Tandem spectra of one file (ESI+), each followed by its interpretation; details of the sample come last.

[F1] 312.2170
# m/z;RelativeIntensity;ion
60.080;0.028;C3H10N+
67.054;0.012;
81.069;0.010;
85.028;0.277;C4H5O2+
86.031;0.019;
93.069;0.023;C7H9+
123.116;0.272;C9H15+ (C8H15NO4 lost)
124.120;0.035;
144.102;0.022;C7H14NO2+ (C10H16O2 lost)
151.111;0.051;C10H15O+ (C7H15NO3 lost)
169.122;0.081;C10H17O2+ (C7H13NO2 lost)
170.125;0.011;
253.143;0.301;C14H21O4+ (C3H9N lost)
254.146;0.061;
294.242;0.010;
312.217;1.000;C17H30NO4+ (precursor)
What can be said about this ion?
acylcarnitine; CAR 10:2; C17H29NO4; [M+H]+. The chain is known only by its carbons and double bonds. RT = 6.2 min

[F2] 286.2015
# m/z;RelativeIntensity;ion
60.080;0.063;
85.028;1.000;C4H5O2+
86.031;0.039;
97.101;0.080;C7H13+ (C8H15NO4 lost)
125.096;0.049;C8H13O+ (C7H15NO3 lost)
144.102;0.048;C7H14NO2+ (C8H14O2 lost)
227.127;0.473;C12H19O4+ (C3H9N lost)
228.131;0.063;
Annotation?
C15H27NO4, seen as [M+H]+: CAR 8:1. Double-bond position and branching are not determined. RT = 5.6 min

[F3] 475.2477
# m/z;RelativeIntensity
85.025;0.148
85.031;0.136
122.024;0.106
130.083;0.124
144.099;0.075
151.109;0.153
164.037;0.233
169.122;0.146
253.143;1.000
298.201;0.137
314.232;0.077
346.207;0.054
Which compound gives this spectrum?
Unassigned. RT = 6.1 min

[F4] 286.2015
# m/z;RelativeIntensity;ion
60.081;0.034;C3H10N+
85.028;0.739;C4H5O2+
97.101;0.051;C7H13+ (C8H15NO4 lost)
125.095;0.037;C8H13O+ (C7H15NO3 lost)
143.105;0.022;
144.101;0.041;C7H14NO2+ (C8H14O2 lost)
227.127;0.418;C12H19O4+ (C3H9N lost)
254.186;0.087;
268.226;0.076;
286.201;1.000;C15H28NO4+ (precursor)
Best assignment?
Fragments are those of a acylcarnitine. Mass fits CAR 8:1, C15H27NO4, as [M+H]+. RT = 5.9 min

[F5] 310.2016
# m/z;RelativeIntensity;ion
60.080;0.040;C3H10N+
85.028;0.852;C4H5O2+
93.069;0.037;C7H9+
103.038;0.038;C4H7O3+
107.085;0.031;
121.101;0.178;C9H13+ (C8H15NO4 lost)
131.085;0.050;C10H11+ (C7H17NO4 lost)
144.102;0.063;C7H14NO2+ (C10H14O2 lost)
149.096;0.174;C10H13O+ (C7H15NO3 lost)
157.049;0.147;C7H9O4+ (C10H19N lost)
167.106;0.167;C10H15O2+ (C7H13NO2 lost)
251.127;0.549;C14H19O4+ (C3H9N lost)
310.198;1.000;C17H28NO4+ (precursor)
Annotation?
Level 3: CAR 10:3 | C17H27NO4 | [M+H]+. RT = 6.1 min

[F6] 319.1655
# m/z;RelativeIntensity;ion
148.075;0.701;C9H10NO+ (C8H13NO3 lost)
166.086;1.000;C9H12NO2+ (C8H11NO2 lost)
194.081;0.714;C10H12NO3+ (C7H11NO lost)
223.062;0.033;
231.149;0.084;C14H19N2O+ (C3H4O3 lost)
259.109;0.049;
259.144;0.096;
273.122;0.031;
273.159;0.409;C16H21N2O2+ (CH2O2 lost)
291.169;0.099;C16H23N2O3+ (CO lost)
301.116;0.103;
301.152;0.210;C17H21N2O3+ (H2O lost)
319.163;0.575;C17H23N2O4+ (precursor)
Annotation?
Likely formula C17H22N2O4 ([M+H]+, ion C17H23N2O4+). RT = 5.0 min

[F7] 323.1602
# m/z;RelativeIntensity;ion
73.926;0.048;
89.961;0.050;
102.091;0.048;C5H12NO+
127.124;0.046;
130.973;0.052;
135.018;0.048;
144.102;0.216;C7H14NO2+ (C9H9NO3 lost)
153.177;0.053;
158.207;0.062;
161.019;0.047;C4H5N2O5+ (C12H18 lost)
180.101;0.299;C10H14NO2+ (C6H9NO3 lost)
188.007;0.049;
264.122;0.708;C14H18NO4+ (C2H5NO lost)
270.901;0.047;
277.154;0.760;C15H21N2O3+ (CH2O2 lost)
287.998;0.154;
295.053;0.052;
295.097;0.185;
295.165;0.112;
305.149;1.000;C16H21N2O4+ (H2O lost)
305.195;0.074;
308.076;0.159;
Which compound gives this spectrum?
Ion formula C16H23N2O5+; adduct and structure open. RT = 5.3 min

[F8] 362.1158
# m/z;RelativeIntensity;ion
65.940;0.069;
73.969;0.070;
121.064;0.261;C8H9O+
138.994;1.000;C7H4ClO+ (*C(=O)c1ccc(Cl)cc1)
150.032;0.074;
161.095;0.131;C11H13O+
276.078;0.384;C15H15ClNO2+ (*Oc1ccc(CCNC(=O)c2ccc(Cl)cc2)cc1)
313.383;0.077;
316.108;0.654;C18H19ClNO2+ (CH2O2 lost)
Best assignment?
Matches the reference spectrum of bezafibrate. Formula C19H20ClNO4, ion [M+H]+, structure CC(C)(Oc1ccc(CCNC(=O)c2ccc(Cl)cc2)cc1)C(=O)O. RT = 7.6 min

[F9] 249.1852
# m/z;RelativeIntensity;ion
83.049;0.013;C5H7O+ (C11H18O lost)
85.064;0.029;C5H9O+ (C11H16O lost)
99.080;0.090;C6H11O+ (C10H14O lost)
107.085;0.018;C8H11+ (C8H14O2 lost)
109.101;0.014;C8H13+ (C8H12O2 lost)
121.101;0.033;C9H13+ (C7H12O2 lost)
133.101;0.022;C10H13+ (C6H12O2 lost)
147.116;0.025;C11H15+ (C5H10O2 lost)
151.111;0.138;C10H15O+ (C6H10O lost)
165.127;0.179;C11H17O+ (C5H8O lost)
173.132;0.015;C13H17+ (C3H8O2 lost)
175.111;0.026;C12H15O+ (C4H10O lost)
187.148;0.014;C14H19+ (C2H6O2 lost)
189.127;0.033;C13H17O+ (C3H8O lost)
189.163;0.038;C14H21+ (C2H4O2 lost)
191.142;0.058;C13H19O+ (C3H6O lost)
193.122;0.016;C12H17O2+ (C4H8 lost)
203.179;0.015;C15H23+ (CH2O2 lost)
205.158;0.090;C14H21O+ (C2H4O lost)
207.174;0.032;C14H23O+ (C2H2O lost)
231.174;0.109;C16H23O+ (H2O lost)
249.184;1.000;C16H25O2+ (precursor)
Which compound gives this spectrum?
Ion formula C16H25O2+; adduct and structure open. RT = 7.6 min

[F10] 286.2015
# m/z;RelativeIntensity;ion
60.080;0.074;C3H10N+
85.028;1.000;C4H5O2+
97.101;0.082;C7H13+ (C8H15NO4 lost)
99.044;0.034;
125.096;0.068;C8H13O+ (C7H15NO3 lost)
144.102;0.045;C7H14NO2+ (C8H14O2 lost)
227.127;0.701;C12H19O4+ (C3H9N lost)
243.150;0.043;
254.185;0.357;
268.226;0.095;
Best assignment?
[M+H]+ of CAR 8:1, C15H27NO4 (rule-based lipid annotation). The chain is known only by its carbons and double bonds. RT = 5.8 min

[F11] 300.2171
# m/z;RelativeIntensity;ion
60.080;0.052;C3H10N+
69.069;0.031;C5H9+
85.028;0.688;C4H5O2+
111.116;0.152;C8H15+ (C8H15NO4 lost)
121.101;0.023;
139.111;0.323;C9H15O+ (C7H15NO3 lost)
144.101;0.039;C7H14NO2+ (C9H16O2 lost)
157.122;0.037;C9H17O2+ (C7H13NO2 lost)
171.064;0.069;C8H11O4+ (C8H19N lost)
241.142;0.585;C13H21O4+ (C3H9N lost)
282.277;0.031;
300.219;1.000;C16H30NO4+ (precursor)
Identity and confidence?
CAR 9:1, C16H29NO4, [M+H]+; acylcarnitine by its class-specific fragments. Double-bond position and branching are not determined. RT = 6.2 min

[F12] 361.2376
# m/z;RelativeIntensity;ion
97.064;0.193;C6H9O+
109.064;0.159;C7H9O+
121.064;0.038;
123.080;0.042;C8H11O+
126.021;0.031;
173.132;0.066;C13H17+ (C9H16O4 lost)
187.147;0.031;
229.158;0.046;C16H21O+ (C6H12O3 lost)
247.168;0.070;C16H23O2+ (C6H10O2 lost)
251.178;0.117;C19H23+ (C3H10O4 lost)
267.173;0.100;C19H23O+ (C3H10O3 lost)
269.189;0.718;C19H25O+ (C3H8O3 lost)
279.210;0.061;C21H27+ (CH6O4 lost)
297.220;0.447;C21H29O+ (CH2O2 + H2O lost)
307.204;0.100;C22H27O+ (3 H2O lost)
315.194;0.054;C20H27O3+ (C2H6O lost)
315.231;0.140;C21H31O2+ (CH2O2 lost)
325.215;0.418;C22H29O2+ (2 H2O lost)
343.225;1.000;C22H31O3+ (H2O lost)
361.236;0.830;C22H33O4+ (precursor)
What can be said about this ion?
Likely formula C22H32O4 ([M+H]+, ion C22H33O4+). Likely class: Steroids and steroid derivatives. RT = 7.1 min.
Candidates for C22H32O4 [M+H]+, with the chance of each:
  9alpha-hydroxy-3-oxo-23,24-bisnorchol-4-en-22-oate, CC(C(=O)O)C1CCC2C3CCC4=CC(=O)CCC4(C)C3(O)CCC12C (0.10)
  CC(C(=O)O)C1CC2=CC(=O)CCC2(C)C2CCC3(C)C(O)CCC3C12 (0.03)
  other (0.87)

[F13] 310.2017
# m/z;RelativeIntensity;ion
60.080;0.028;C3H10N+
85.028;0.663;C4H5O2+
93.069;0.038;C7H9+
103.038;0.021;
105.069;0.027;C8H9+
107.085;0.026;
121.101;0.150;C9H13+ (C8H15NO4 lost)
131.085;0.037;C10H11+ (C7H17NO4 lost)
144.101;0.042;C7H14NO2+ (C10H14O2 lost)
149.096;0.117;C10H13O+ (C7H15NO3 lost)
157.049;0.120;C7H9O4+ (C10H19N lost)
167.106;0.112;C10H15O2+ (C7H13NO2 lost)
251.127;0.402;C14H19O4+ (C3H9N lost)
310.201;1.000;C17H28NO4+ (precursor)
Identity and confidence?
acylcarnitine; CAR 10:3; C17H27NO4; [M+H]+. The chain is known only by its carbons and double bonds. RT = 6.1 min

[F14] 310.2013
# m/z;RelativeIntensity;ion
60.080;0.031;
79.054;0.038;
85.028;1.000;C4H5O2+
93.069;0.062;C7H9+
121.101;0.216;C9H13+ (C8H15NO4 lost)
131.085;0.037;
144.101;0.056;C7H14NO2+ (C10H14O2 lost)
149.096;0.145;C10H13O+ (C7H15NO3 lost)
167.106;0.040;
251.127;0.250;C14H19O4+ (C3H9N lost)
310.201;0.894;C17H28NO4+ (precursor)
Annotation?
[M+H]+ of CAR 10:3, C17H27NO4 (rule-based lipid annotation). The chain is known only by its carbons and double bonds. RT = 6.8 min

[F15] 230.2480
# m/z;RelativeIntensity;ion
212.237;0.186;C14H30N+ (H2O lost)
213.240;0.021;
230.247;1.000;C14H32NO+ (precursor)
What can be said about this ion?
Likely formula C14H31NO ([M+H]+, ion C14H32NO+). RT = 6.6 min

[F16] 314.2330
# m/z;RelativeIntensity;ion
85.028;0.870;C4H5O2+
153.127;0.243;C10H17O+ (C7H15NO3 lost)
154.130;0.078;
157.049;0.169;C7H9O4+ (C10H23N lost)
167.117;0.092;
255.158;0.850;C14H23O4+ (C3H9N lost)
256.162;0.207;
314.234;1.000;C17H32NO4+ (precursor)
Annotation?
Ion formula C17H32NO4+; adduct and structure open. Likely class: Fatty Acyls. RT = 7.5 min

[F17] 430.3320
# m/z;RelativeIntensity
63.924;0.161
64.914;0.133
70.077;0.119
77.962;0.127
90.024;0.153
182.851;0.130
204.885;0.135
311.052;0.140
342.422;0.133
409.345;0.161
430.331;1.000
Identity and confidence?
Not annotated. RT = 6.6 min

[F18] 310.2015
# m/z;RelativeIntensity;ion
60.080;0.031;
79.054;0.027;
81.069;0.030;
85.028;0.887;C4H5O2+
93.069;0.044;C7H9+
105.069;0.029;
121.101;0.193;C9H13+ (C8H15NO4 lost)
131.085;0.044;C10H11+ (C7H17NO4 lost)
144.101;0.048;C7H14NO2+ (C10H14O2 lost)
149.096;0.128;C10H13O+ (C7H15NO3 lost)
157.049;0.150;C7H9O4+ (C10H19N lost)
167.106;0.039;C10H15O2+ (C7H13NO2 lost)
251.127;0.409;C14H19O4+ (C3H9N lost)
310.201;1.000;C17H28NO4+ (precursor)
Annotation?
acylcarnitine; CAR 10:3; C17H27NO4; [M+H]+. Double-bond position and branching are not determined. RT = 6.3 min

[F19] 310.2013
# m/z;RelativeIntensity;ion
82.041;0.060;
85.028;1.000;C4H5O2+
86.936;0.063;
120.916;0.059;
121.101;0.206;C9H13+ (C8H15NO4 lost)
149.095;0.122;C10H13O+ (C7H15NO3 lost)
149.189;0.059;
174.067;0.058;
175.227;0.055;
251.127;0.276;C14H19O4+ (C3H9N lost)
292.227;0.129;
What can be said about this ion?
Ion formula C17H28NO4+; adduct and structure open. Likely class: Fatty Acyls. RT = 6.8 min

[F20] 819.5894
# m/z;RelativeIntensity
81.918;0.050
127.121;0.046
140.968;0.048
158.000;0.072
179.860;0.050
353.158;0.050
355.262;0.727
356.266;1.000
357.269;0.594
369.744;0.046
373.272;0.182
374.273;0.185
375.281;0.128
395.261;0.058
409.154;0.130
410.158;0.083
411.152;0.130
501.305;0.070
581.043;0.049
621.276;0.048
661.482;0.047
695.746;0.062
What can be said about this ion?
No confident match or formula. RT = 7.7 min

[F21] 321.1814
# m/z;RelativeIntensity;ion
83.085;0.040;C6H11+
108.080;0.088;C7H10N+
126.091;0.377;C7H12NO+ (C10H13NO3 lost)
150.091;0.359;C9H12NO+ (C8H13NO3 lost)
168.101;1.000;C9H14NO2+ (C8H11NO2 lost)
178.086;0.499;C10H12NO2+ (C7H13NO2 lost)
196.096;0.307;C10H14NO3+ (C7H11NO lost)
233.164;0.066;C14H21N2O+ (C3H4O3 lost)
261.160;0.147;
275.175;0.389;C16H23N2O2+ (CH2O2 lost)
285.160;0.059;
293.185;0.092;C16H25N2O3+ (CO lost)
303.170;0.301;C17H23N2O3+ (H2O lost)
321.177;0.291;C17H25N2O4+ (precursor)
What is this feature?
Likely formula C17H24N2O4 ([M+H]+, ion C17H25N2O4+). RT = 5.3 min

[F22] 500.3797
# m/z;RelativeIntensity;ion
57.034;0.062;C3H5O+
59.049;0.597;C3H7O+
85.984;0.030;
115.075;0.101;C6H11O2+
117.054;0.044;C5H9O3+
117.090;1.000;C6H13O2+
135.101;0.062;C6H15O3+
175.132;0.344;C9H19O3+
194.117;0.218;C11H16NO2+
233.174;0.066;C12H25O4+
317.187;0.094;
375.192;0.090;
454.312;0.047;
Best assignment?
Ion formula C24H54NO9+; adduct and structure open. RT = 7.1 min

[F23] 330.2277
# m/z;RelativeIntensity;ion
60.081;0.017;C3H10N+
81.070;0.033;C6H9+
85.028;0.418;C4H5O2+
109.101;0.032;C8H13+
123.116;0.118;C9H15+
133.100;0.028;C10H13+ (C7H19NO5 lost)
141.127;0.066;C9H17O+ (C8H15NO4 lost)
144.101;0.039;C7H14NO2+ (C10H18O3 lost)
151.111;0.078;C10H15O+ (C7H17NO4 lost)
157.049;0.114;C7H9O4+ (C10H23NO lost)
169.122;0.110;C10H17O2+ (C7H15NO3 lost)
187.086;0.024;
205.096;0.030;
253.143;0.321;C14H21O4+ (C3H11NO lost)
271.153;0.073;C14H23O5+ (C3H9N lost)
284.224;0.017;
330.228;1.000;C17H32NO5+ (precursor)
What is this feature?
acylcarnitine; CAR 10:1;O; C17H31NO5; [M+H]+. RT = 5.5 min

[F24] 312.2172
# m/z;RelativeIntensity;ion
60.080;0.031;C3H10N+
67.054;0.011;
81.069;0.013;
85.028;0.320;C4H5O2+
86.031;0.017;
93.069;0.028;C7H9+
123.116;0.297;C9H15+ (C8H15NO4 lost)
124.120;0.030;
144.101;0.024;C7H14NO2+ (C10H16O2 lost)
151.111;0.055;C10H15O+ (C7H15NO3 lost)
169.122;0.086;C10H17O2+ (C7H13NO2 lost)
253.143;0.327;C14H21O4+ (C3H9N lost)
254.146;0.057;
312.218;1.000;C17H30NO4+ (precursor)
Annotation?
CAR 10:2, C17H29NO4, [M+H]+; acylcarnitine by its class-specific fragments. Double-bond position and branching are not determined. RT = 6.2 min

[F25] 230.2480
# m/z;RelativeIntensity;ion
212.237;0.054;C14H30N+ (H2O lost)
213.240;0.006;
230.247;1.000;C14H32NO+ (precursor)
What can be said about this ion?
Likely formula C14H31NO ([M+H]+, ion C14H32NO+). RT = 6.0 min

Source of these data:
Source given for the study: environmental samples
Mass spectrometer: LTQ Orbitrap Elite
Sample: site: Tijuana River; setting: river water (Tijuana River); material: seawater or river water; latitude and longitude as deposited: 32.55 N, 117.08 W; method: LC-MS/MS positive mode, LTQ Orbitrap Elite; extract: PPL solid-phase extraction
Title: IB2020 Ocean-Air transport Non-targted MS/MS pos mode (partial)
